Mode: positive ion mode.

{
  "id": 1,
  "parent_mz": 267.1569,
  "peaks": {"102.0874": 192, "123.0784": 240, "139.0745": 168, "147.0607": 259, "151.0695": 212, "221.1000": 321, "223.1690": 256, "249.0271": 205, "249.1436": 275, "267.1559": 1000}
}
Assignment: No annotation. Elutes at 1.0 min.

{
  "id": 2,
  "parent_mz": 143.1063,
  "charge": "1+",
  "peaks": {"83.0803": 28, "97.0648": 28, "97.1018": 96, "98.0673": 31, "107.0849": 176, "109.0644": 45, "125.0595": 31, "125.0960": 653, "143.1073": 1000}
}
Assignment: Ion formula C8H15O2+; adduct and structure open. Likely class: Lactones. Elutes at 1.0 min.
Annotated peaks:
- m/z 97.0648 C6H9O+
- m/z 97.1018 C7H13+
- m/z 107.0849 C8H11+
- m/z 109.0644 C7H9O+
- m/z 125.0960 C8H13O+
- m/z 143.1073 C8H15O2+ precursor

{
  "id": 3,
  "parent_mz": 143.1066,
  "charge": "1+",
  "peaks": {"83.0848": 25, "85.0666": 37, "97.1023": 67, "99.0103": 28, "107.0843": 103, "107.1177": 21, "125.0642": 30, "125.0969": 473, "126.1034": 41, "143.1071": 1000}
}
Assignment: Likely formula C8H14O2 ([M+H]+, ion C8H15O2+). Elutes at 1.0 min.
Annotated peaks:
- m/z 83.0848 C6H11+
- m/z 97.1023 C7H13+
- m/z 107.0843 C8H11+
- m/z 125.0969 C8H13O+
- m/z 143.1071 C8H15O2+ precursor
Ranked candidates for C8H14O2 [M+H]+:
- gamma-Octanolactone, CCCCC1CCC(=O)O1 (0.05)
- 3,6-Octanedione, CCC(=O)CCC(=O)CC (0.04)
- 6-methylheptane-2,5-dione, CC(=O)CCC(=O)C(C)C (0.04)
- 3-methylheptane-2,6-dione, CC(=O)CCC(C)C(C)=O (0.03)
- 2,5-Octanedione, CCCC(=O)CCC(C)=O (0.03)
- other (0.81)

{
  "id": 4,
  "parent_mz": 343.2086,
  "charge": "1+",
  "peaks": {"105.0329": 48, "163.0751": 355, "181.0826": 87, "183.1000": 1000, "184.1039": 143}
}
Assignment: Ion formula C16H32NaO6+; adduct and structure open. Elutes at 1.2 min.
Annotated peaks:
- m/z 105.0329 C7H5O+
- m/z 163.0751 C10H11O2+
- m/z 181.0826 C8H14NaO3+

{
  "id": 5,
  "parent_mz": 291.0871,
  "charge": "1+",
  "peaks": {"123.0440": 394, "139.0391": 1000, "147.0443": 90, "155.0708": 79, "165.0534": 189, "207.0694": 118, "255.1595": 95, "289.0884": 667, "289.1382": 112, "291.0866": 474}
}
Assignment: Ion formula C15H15O6+; adduct and structure open. Likely class: Flavonoids. Elutes at 1.3 min.
Annotated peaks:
- m/z 123.0440 C7H7O2+
- m/z 139.0391 C7H7O3+
- m/z 147.0443 C9H7O2+
- m/z 155.0708 C8H11O3+
- m/z 165.0534 C9H9O3+
- m/z 291.0866 C15H15O6+ precursor
Ranked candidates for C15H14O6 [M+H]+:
- epicatechin, Oc1cc(O)c2c(c1)OC(c1ccc(O)c(O)c1)C(O)C2 (0.35)
- Robinetinidol, Oc1ccc2c(c1)OC(c1cc(O)c(O)c(O)c1)C(O)C2 (0.04)
- other (0.61)

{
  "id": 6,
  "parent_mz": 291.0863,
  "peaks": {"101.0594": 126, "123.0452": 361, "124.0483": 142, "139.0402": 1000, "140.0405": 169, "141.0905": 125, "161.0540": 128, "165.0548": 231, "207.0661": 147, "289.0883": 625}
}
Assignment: Unknown. Elutes at 1.3 min.

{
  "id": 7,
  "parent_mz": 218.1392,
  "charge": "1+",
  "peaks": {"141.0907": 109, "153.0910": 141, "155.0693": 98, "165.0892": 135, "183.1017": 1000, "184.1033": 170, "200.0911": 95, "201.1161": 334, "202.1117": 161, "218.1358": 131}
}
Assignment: Ion formula C10H20NO4+; adduct and structure open. Elutes at 1.4 min.
Annotated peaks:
- m/z 141.0907 C8H13O2+
- m/z 153.0910 C9H13O2+
- m/z 155.0693 C8H11O3+
- m/z 183.1017 C10H15O3+

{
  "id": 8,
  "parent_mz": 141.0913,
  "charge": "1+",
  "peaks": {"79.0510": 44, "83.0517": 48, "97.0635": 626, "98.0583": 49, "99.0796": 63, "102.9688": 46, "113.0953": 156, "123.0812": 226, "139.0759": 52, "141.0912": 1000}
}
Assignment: Best ion formula, uncertain: C8H13O2+. Elutes at 1.7 min.
Annotated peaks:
- m/z 97.0635 C6H9O+
- m/z 99.0796 C6H11O+
- m/z 113.0953 C7H13O+
- m/z 123.0812 C8H11O+
- m/z 141.0912 C8H13O2+ precursor

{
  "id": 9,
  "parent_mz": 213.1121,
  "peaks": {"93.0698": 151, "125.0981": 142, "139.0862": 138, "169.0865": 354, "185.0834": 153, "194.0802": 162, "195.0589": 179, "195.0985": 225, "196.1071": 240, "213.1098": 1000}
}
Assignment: Not annotated. Elutes at 1.9 min.

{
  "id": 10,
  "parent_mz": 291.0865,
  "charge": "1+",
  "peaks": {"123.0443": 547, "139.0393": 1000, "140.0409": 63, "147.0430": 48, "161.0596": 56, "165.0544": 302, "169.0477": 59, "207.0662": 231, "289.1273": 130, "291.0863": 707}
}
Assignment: Formula C15H14O6, ion [M+H]+. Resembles epicatechin (Oc1cc(O)c2c(c1)OC(c1ccc(O)c(O)c1)C(O)C2) but not peak for peak; possibly an isomer. The spectrum does not separate it from 3`,4,4`,5,7-Pentahydroxyflavan (Oc1cc(O)c2c(c1)OC(c1ccc(O)c(O)c1)CC2O). (Flavonoids). Elutes at 1.9 min.
Annotated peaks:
- m/z 123.0443 C7H7O2+
- m/z 139.0393 C7H7O3+
- m/z 147.0430 C9H7O2+
- m/z 161.0596 C10H9O2+
- m/z 165.0544 C9H9O3+
- m/z 207.0662 C11H11O4+
- m/z 291.0863 C15H15O6+ precursor

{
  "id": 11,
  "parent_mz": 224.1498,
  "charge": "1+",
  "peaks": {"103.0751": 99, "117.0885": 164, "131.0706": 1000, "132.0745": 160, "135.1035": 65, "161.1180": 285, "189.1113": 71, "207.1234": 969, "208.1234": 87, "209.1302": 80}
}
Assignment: Likely formula C9H18O5 ([M+NH4]+, ion C9H22NO5+). Elutes at 2.2 min.
Annotated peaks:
- m/z 103.0751 C5H11O2+
- m/z 131.0706 C6H11O3+
- m/z 161.1180 C8H17O3+
- m/z 189.1113 C9H17O4+
- m/z 207.1234 C9H19O5+

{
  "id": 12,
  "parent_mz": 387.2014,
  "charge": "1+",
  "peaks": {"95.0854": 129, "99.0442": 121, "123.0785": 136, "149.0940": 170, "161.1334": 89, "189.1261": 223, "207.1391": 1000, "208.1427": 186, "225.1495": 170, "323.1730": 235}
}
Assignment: Likely formula C19H30O8 ([M+H]+, ion C19H31O8+). Likely class: Fatty Acyls. Elutes at 2.4 min.
Annotated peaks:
- m/z 95.0854 C7H11+
- m/z 99.0442 C5H7O2+
- m/z 161.1334 C12H17+
- m/z 189.1261 C13H17O+
- m/z 207.1391 C13H19O2+
- m/z 225.1495 C13H21O3+

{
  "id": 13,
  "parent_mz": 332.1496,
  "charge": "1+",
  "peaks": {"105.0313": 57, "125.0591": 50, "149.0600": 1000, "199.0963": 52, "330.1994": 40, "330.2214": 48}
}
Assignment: Ion formula C18H22NO5+; adduct and structure open. Elutes at 2.5 min.
Annotated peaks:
- m/z 125.0591 C7H9O2+
- m/z 149.0600 C9H9O2+
- m/z 199.0963 C10H15O4+

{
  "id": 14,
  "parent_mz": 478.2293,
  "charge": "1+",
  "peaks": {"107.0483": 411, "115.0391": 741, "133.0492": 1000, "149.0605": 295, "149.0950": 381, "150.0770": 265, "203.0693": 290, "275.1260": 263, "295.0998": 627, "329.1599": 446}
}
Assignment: Ion formula C21H36NO11+; adduct and structure open. Likely class: Fatty Acyls. Elutes at 2.6 min.
Annotated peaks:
- m/z 107.0483 C7H7O+
- m/z 115.0391 C5H7O3+
- m/z 133.0492 C5H9O4+
- m/z 149.0605 C9H9O2+
- m/z 149.0950 C10H13O+
- m/z 150.0770 C5H12NO4+
- m/z 203.0693 C12H11O3+
- m/z 295.0998 C11H19O9+
- m/z 329.1599 C16H25O7+

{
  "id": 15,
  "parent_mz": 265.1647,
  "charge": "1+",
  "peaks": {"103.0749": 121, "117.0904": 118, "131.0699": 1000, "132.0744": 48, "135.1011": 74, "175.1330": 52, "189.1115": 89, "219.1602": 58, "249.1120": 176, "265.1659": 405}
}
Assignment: Ion formula C12H25O6+; adduct and structure open. Elutes at 2.9 min.
Annotated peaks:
- m/z 103.0749 C5H11O2+
- m/z 117.0904 C6H13O2+
- m/z 131.0699 C6H11O3+
- m/z 135.1011 C6H15O3+
- m/z 175.1330 C9H19O3+
- m/z 189.1115 C9H17O4+
- m/z 219.1602 C11H23O4+
- m/z 265.1659 C12H25O6+ precursor

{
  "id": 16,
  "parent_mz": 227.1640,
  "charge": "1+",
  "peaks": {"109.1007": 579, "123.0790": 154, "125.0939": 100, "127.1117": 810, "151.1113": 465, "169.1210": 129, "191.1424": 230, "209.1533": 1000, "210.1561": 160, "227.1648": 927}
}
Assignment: Ion formula C13H23O3+; adduct and structure open. Elutes at 3.0 min.
Annotated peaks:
- m/z 109.1007 C8H13+
- m/z 127.1117 C8H15O+
- m/z 151.1113 C10H15O+
- m/z 169.1210 C10H17O2+
- m/z 191.1424 C13H19O+
- m/z 209.1533 C13H21O2+
- m/z 227.1648 C13H23O3+ precursor

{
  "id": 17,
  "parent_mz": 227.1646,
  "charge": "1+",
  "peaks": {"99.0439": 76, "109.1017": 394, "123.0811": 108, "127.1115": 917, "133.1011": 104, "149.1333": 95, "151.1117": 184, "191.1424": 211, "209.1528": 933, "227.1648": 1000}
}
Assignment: Ion formula C13H23O3+; adduct and structure open. Elutes at 3.0 min.
Annotated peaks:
- m/z 99.0439 C5H7O2+
- m/z 109.1017 C8H13+
- m/z 123.0811 C8H11O+
- m/z 127.1115 C8H15O+
- m/z 133.1011 C10H13+
- m/z 149.1333 C11H17+
- m/z 151.1117 C10H15O+
- m/z 191.1424 C13H19O+
- m/z 209.1528 C13H21O2+
- m/z 227.1648 C13H23O3+ precursor

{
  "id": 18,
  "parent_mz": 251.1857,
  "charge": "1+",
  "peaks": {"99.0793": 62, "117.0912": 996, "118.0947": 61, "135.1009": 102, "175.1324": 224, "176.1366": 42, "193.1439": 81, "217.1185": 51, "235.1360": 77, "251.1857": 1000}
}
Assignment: Likely formula C12H26O5 ([M+H]+, ion C12H27O5+). Likely class: Organooxygen compounds. Elutes at 3.0 min.
Annotated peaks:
- m/z 99.0793 C6H11O+
- m/z 117.0912 C6H13O2+
- m/z 135.1009 C6H15O3+
- m/z 175.1324 C9H19O3+
- m/z 193.1439 C9H21O4+
- m/z 251.1857 C12H27O5+ precursor
Ranked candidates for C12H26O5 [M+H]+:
- CC(O)COCC(C)OC(C)COCC(C)O (0.29)
- Tetrapropylene glycol, CC(O)COC(C)COC(C)COC(C)CO (0.18)
- CC(O)COC(C)COCC(C)OCC(C)O (0.17)
- 1-[2-[2-(2-hydroxypropoxy)propoxy]propoxy]propan-2-ol, CC(O)COCC(C)OCC(C)OCC(C)O (0.09)
- 3-[3-[3-(3-hydroxypropoxy)propoxy]propoxy]propan-1-ol, OCCCOCCCOCCCOCCCO (0.09)
- other (0.18)

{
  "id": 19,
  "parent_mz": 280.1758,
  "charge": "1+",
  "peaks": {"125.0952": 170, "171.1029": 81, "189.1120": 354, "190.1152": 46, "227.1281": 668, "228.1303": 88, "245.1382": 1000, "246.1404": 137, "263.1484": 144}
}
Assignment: [M+NH4]+ of C12H22O6. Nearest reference: MG 9:1;O2; the fit is partial. (monoacylglycerol). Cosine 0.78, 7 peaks. Elutes at 3.1 min.
Annotated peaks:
- m/z 125.0952 C8H13O+
- m/z 227.1281 C12H19O4+
- m/z 245.1382 C12H21O5+

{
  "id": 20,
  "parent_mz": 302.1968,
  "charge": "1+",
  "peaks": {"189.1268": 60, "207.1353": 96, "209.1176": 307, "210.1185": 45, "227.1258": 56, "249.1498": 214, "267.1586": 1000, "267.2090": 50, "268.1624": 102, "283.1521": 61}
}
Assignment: Likely formula C15H24O5 ([M+NH4]+, ion C15H28NO5+). Elutes at 3.2 min.
Annotated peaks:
- m/z 189.1268 C13H17O+
- m/z 209.1176 C12H17O3+
- m/z 227.1258 C12H19O4+
- m/z 249.1498 C15H21O3+
- m/z 267.1586 C15H23O4+

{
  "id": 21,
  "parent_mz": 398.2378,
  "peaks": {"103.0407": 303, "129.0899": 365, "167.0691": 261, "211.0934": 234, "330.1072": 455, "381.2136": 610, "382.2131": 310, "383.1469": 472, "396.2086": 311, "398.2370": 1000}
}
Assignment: No annotation. Elutes at 3.3 min.

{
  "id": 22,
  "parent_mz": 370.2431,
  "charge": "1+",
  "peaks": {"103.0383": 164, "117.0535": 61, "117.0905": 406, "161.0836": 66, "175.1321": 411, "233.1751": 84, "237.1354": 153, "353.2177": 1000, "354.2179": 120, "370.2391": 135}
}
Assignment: Likely formula C16H32O8 ([M+NH4]+, ion C16H36NO8+). Elutes at 3.3 min.
Annotated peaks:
- m/z 103.0383 C4H7O3+
- m/z 117.0535 C5H9O3+
- m/z 117.0905 C6H13O2+
- m/z 175.1321 C9H19O3+
- m/z 233.1751 C12H25O4+
- m/z 237.1354 C13H19NO3+•
- m/z 353.2177 C16H33O8+
- m/z 370.2391 C16H36NO8+ precursor

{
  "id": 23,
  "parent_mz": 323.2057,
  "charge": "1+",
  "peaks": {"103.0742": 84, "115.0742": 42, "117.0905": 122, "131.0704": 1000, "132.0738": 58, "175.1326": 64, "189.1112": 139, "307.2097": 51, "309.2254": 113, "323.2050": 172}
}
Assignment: Likely formula C15H30O7 ([M+H]+, ion C15H31O7+). Elutes at 3.4 min.
Annotated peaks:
- m/z 103.0742 C5H11O2+
- m/z 115.0742 C6H11O2+
- m/z 117.0905 C6H13O2+
- m/z 131.0704 C6H11O3+
- m/z 175.1326 C9H19O3+
- m/z 189.1112 C9H17O4+
- m/z 323.2050 C15H31O7+ precursor
Ranked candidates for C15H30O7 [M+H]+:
- CC(O)COC(C)COC(C)COC(C)COC(C)C(=O)O (in silico) (0.15)
- CC(O)COC(C)COC(C)COC(C)COCCC(=O)O (0.03)
- other (0.82)

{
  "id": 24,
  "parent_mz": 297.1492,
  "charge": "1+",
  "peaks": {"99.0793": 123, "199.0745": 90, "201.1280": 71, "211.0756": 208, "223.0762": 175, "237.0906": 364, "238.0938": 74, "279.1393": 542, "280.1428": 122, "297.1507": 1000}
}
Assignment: Ion formula C19H21O3+; adduct and structure open. Elutes at 3.5 min.
Annotated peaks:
- m/z 99.0793 C6H11O+
- m/z 199.0745 C13H11O2+
- m/z 201.1280 C14H17O+
- m/z 211.0756 C14H11O2+
- m/z 223.0762 C15H11O2+
- m/z 237.0906 C16H13O2+
- m/z 279.1393 C19H19O2+

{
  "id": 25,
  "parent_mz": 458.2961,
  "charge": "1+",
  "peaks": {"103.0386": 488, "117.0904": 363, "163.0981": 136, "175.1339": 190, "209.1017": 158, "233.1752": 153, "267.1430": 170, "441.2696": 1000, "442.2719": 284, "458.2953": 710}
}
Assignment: Likely formula C20H40O10 ([M+NH4]+, ion C20H44NO10+). Elutes at 3.5 min.
Annotated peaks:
- m/z 103.0386 C4H7O3+
- m/z 117.0904 C6H13O2+
- m/z 163.0981 C10H13NO+•
- m/z 175.1339 C9H19O3+
- m/z 209.1017 C8H17O6+
- m/z 233.1752 C12H25O4+
- m/z 267.1430 C11H23O7+
- m/z 441.2696 C20H41O10+
- m/z 458.2953 C20H44NO10+ precursor

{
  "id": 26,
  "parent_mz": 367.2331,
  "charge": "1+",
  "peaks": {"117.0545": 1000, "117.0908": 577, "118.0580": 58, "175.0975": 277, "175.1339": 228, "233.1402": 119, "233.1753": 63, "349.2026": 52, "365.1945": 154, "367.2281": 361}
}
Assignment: Likely formula C17H34O8 ([M+H]+, ion C17H35O8+). Elutes at 3.6 min.
Annotated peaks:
- m/z 117.0545 C5H9O3+
- m/z 117.0908 C6H13O2+
- m/z 175.0975 C8H15O4+
- m/z 175.1339 C9H19O3+
- m/z 233.1753 C12H25O4+
- m/z 367.2281 C17H35O8+ precursor
Ranked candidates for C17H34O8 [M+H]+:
- CC(CO)OCC(C)OCC(C)OCC(C)OCC(C)OCC(=O)O (in silico) (0.09)
- CC(O)COC(C)COC(C)COC(C)COC(C)COCC(=O)O (in silico) (0.07)
- other (0.84)

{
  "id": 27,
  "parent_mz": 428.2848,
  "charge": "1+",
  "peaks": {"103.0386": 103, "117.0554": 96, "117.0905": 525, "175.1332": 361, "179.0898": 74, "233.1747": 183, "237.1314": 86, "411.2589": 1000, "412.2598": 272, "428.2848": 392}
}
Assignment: Likely formula C19H38O9 ([M+NH4]+, ion C19H42NO9+). Elutes at 3.7 min.
Annotated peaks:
- m/z 103.0386 C4H7O3+
- m/z 117.0554 C5H9O3+
- m/z 117.0905 C6H13O2+
- m/z 175.1332 C9H19O3+
- m/z 233.1747 C12H25O4+
- m/z 237.1314 C10H21O6+
- m/z 411.2589 C19H39O9+
- m/z 428.2848 C19H42NO9+ precursor

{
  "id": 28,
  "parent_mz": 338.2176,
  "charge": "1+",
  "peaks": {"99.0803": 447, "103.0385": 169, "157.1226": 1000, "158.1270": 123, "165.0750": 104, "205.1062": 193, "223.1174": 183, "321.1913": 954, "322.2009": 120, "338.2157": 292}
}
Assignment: Likely formula C15H28O7 ([M+NH4]+, ion C15H32NO7+). Elutes at 3.7 min.
Annotated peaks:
- m/z 99.0803 C6H11O+
- m/z 103.0385 C4H7O3+
- m/z 157.1226 C9H17O2+
- m/z 165.0750 C6H13O5+
- m/z 205.1062 C9H17O5+
- m/z 223.1174 C9H19O6+
- m/z 321.1913 C15H29O7+
- m/z 338.2157 C15H32NO7+ precursor

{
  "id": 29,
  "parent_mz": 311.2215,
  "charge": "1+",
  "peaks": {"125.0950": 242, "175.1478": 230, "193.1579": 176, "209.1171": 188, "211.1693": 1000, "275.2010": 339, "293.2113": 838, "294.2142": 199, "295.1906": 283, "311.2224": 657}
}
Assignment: Ion formula C18H31O4+; adduct and structure open. Elutes at 3.9 min.
Annotated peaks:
- m/z 125.0950 C8H13O+
- m/z 175.1478 C13H19+
- m/z 193.1579 C13H21O+
- m/z 209.1171 C12H17O3+
- m/z 211.1693 C13H23O2+
- m/z 275.2010 C18H27O2+
- m/z 293.2113 C18H29O3+
- m/z 295.1906 C17H27O4+
- m/z 311.2224 C18H31O4+ precursor

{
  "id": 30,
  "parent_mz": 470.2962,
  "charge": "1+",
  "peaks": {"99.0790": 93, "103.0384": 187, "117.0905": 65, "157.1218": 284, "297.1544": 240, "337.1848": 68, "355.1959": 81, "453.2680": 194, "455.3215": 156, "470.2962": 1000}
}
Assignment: Likely formula C21H40O10 ([M+NH4]+, ion C21H44NO10+). Elutes at 4.0 min.
Annotated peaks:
- m/z 103.0384 C4H7O3+
- m/z 117.0905 C6H13O2+
- m/z 157.1218 C9H17O2+
- m/z 297.1544 C12H25O8+
- m/z 337.1848 C15H29O8+
- m/z 355.1959 C15H31O9+
- m/z 453.2680 C21H41O10+
- m/z 470.2962 C21H44NO10+ precursor
Ranked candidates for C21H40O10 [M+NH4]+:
- C=CCOCC(C)OCC(C)OCCOCCOCCOCCOCCOCC(=O)O (in silico) (0.14)
- other (0.86)

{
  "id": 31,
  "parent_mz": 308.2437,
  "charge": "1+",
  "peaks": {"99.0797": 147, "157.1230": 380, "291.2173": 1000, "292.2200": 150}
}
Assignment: Likely formula C15H30O5 ([M+NH4]+, ion C15H34NO5+). Elutes at 4.3 min.
Annotated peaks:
- m/z 99.0797 C6H11O+
- m/z 157.1230 C9H17O2+
- m/z 291.2173 C15H31O5+
Ranked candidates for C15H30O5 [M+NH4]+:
- C=CCOCC(C)OCC(C)OCC(C)OCC(C)O (0.14)
- other (0.86)

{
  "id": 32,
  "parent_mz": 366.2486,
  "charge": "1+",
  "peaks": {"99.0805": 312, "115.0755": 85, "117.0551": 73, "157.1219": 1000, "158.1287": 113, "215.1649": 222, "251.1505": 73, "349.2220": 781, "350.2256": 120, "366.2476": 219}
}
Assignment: Likely formula C17H32O7 ([M+NH4]+, ion C17H36NO7+). Elutes at 4.5 min.
Annotated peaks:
- m/z 99.0805 C6H11O+
- m/z 115.0755 C6H11O2+
- m/z 117.0551 C5H9O3+
- m/z 157.1219 C9H17O2+
- m/z 215.1649 C12H23O3+
- m/z 251.1505 C11H23O6+
- m/z 349.2220 C17H33O7+
- m/z 366.2476 C17H36NO7+ precursor

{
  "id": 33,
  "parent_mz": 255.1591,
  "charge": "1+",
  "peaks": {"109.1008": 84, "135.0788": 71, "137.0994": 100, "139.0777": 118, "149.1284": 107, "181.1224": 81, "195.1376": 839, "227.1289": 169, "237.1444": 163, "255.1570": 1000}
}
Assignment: Ion formula C14H23O4+; adduct and structure open. Elutes at 4.6 min.
Annotated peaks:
- m/z 109.1008 C8H13+
- m/z 181.1224 C11H17O2+
- m/z 195.1376 C12H19O2+
- m/z 227.1289 C12H19O4+
- m/z 255.1570 C14H23O4+ precursor

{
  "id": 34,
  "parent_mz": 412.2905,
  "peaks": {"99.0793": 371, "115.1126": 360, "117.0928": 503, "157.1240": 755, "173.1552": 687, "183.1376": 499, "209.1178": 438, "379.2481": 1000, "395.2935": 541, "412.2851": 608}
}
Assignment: No confident match or formula. Elutes at 4.8 min.

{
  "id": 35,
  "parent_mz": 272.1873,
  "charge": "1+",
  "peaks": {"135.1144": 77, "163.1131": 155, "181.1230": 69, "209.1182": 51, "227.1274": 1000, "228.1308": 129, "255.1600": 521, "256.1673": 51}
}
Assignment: Likely formula C14H22O4 ([M+NH4]+, ion C14H26NO4+). Elutes at 5.1 min.
Annotated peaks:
- m/z 181.1230 C11H17O2+
- m/z 209.1182 C12H17O3+
- m/z 227.1274 C12H19O4+
- m/z 255.1600 C14H23O4+

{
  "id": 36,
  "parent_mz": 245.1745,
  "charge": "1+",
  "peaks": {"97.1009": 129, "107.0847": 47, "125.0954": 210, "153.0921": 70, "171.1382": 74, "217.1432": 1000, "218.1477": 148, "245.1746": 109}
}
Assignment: [M+H]+, C13H24O4, O(CC)C(=O)CCCCCCCC(=O)OCC, Diethyl azelate [level 2]. Compound class: Fatty Acyls. Elutes at 5.8 min.
Annotated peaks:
- m/z 97.1009 C7H13+
- m/z 107.0847 C8H11+
- m/z 125.0954 C8H13O+
- m/z 171.1382 C10H19O2+
- m/z 217.1432 C11H21O4+
- m/z 245.1746 C13H25O4+ precursor

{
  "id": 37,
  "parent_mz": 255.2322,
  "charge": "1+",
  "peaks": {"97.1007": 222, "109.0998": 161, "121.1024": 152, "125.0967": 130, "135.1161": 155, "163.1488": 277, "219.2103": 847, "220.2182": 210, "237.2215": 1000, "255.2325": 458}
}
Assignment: Ion formula C16H31O2+; adduct and structure open. Elutes at 6.0 min.
Annotated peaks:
- m/z 97.1007 C7H13+
- m/z 125.0967 C8H13O+
- m/z 135.1161 C10H15+
- m/z 219.2103 C16H27+
- m/z 237.2215 C16H29O+
- m/z 255.2325 C16H31O2+ precursor

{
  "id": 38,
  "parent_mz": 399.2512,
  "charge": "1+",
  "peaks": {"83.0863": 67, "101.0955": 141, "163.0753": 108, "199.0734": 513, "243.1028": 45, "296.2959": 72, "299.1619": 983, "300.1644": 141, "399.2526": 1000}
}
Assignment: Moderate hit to Tri(butoxyethyl)phosphate, CCCCOCCOP(=O)(OCCOCCCC)OCCOCCCC; C18H39O7P as [M+H]+. The formula is firmer than the structure. Ambiguous: CCCCOC(C)OP(=O)(OC(C)OCCCC)OC(C)OCCCC fits too. Belongs to Organic phosphoric acids and derivatives. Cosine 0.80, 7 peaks. Elutes at 6.3 min.
Annotated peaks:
- m/z 83.0863 C6H11+
- m/z 101.0955 C6H13O+
- m/z 199.0734 C6H16O5P+
- m/z 299.1619 C12H28O6P+
- m/z 399.2526 C18H40O7P+ precursor

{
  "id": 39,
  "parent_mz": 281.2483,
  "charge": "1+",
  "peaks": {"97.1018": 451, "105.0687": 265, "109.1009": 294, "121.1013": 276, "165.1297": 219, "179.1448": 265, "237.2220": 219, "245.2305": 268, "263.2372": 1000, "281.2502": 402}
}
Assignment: Ion formula C18H33O2+; adduct and structure open. Likely class: Fatty Acyls. Elutes at 6.5 min.
Annotated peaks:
- m/z 97.1018 C7H13+
- m/z 105.0687 C8H9+
- m/z 109.1009 C8H13+
- m/z 121.1013 C9H13+
- m/z 237.2220 C16H29O+
- m/z 263.2372 C18H31O+
- m/z 281.2502 C18H33O2+ precursor

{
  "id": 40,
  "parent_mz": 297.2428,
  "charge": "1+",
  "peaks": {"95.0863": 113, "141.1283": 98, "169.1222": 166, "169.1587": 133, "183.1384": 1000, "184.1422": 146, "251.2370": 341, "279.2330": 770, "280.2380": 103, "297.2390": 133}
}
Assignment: Ion formula C18H33O3+; adduct and structure open. Elutes at 6.6 min.
Annotated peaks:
- m/z 95.0863 C7H11+
- m/z 141.1283 C9H17O+
- m/z 169.1222 C10H17O2+
- m/z 169.1587 C11H21O+
- m/z 183.1384 C11H19O2+
- m/z 251.2370 C17H31O+
- m/z 279.2330 C18H31O2+
- m/z 297.2390 C18H33O3+ precursor

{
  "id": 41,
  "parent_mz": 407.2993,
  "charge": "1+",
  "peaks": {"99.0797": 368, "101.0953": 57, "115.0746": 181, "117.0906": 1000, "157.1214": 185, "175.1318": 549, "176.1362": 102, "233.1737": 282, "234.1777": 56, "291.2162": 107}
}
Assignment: Ion formula C21H43O7+; adduct and structure open. Likely class: Organooxygen compounds. Elutes at 7.2 min.
Annotated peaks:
- m/z 99.0797 C6H11O+
- m/z 101.0953 C6H13O+
- m/z 115.0746 C6H11O2+
- m/z 117.0906 C6H13O2+
- m/z 157.1214 C9H17O2+
- m/z 175.1318 C9H19O3+
- m/z 233.1737 C12H25O4+
- m/z 291.2162 C15H31O5+
Ranked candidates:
- PPG (7), CC(O)COC(C)COC(C)COC(C)COC(C)COC(C)COC(C)CO as [M+H-H2O]+ (0.07)
- C=CCOCC(C)OCC(C)OCC(C)OCC(C)OCC(C)OCC(C)O as [M+H]+ (0.03)
- other (0.90)

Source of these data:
Instrument: maXis
Run details: run type: blank
Dataset: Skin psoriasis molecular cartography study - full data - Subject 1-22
Keywords: Skin, Psoriasis
Accession: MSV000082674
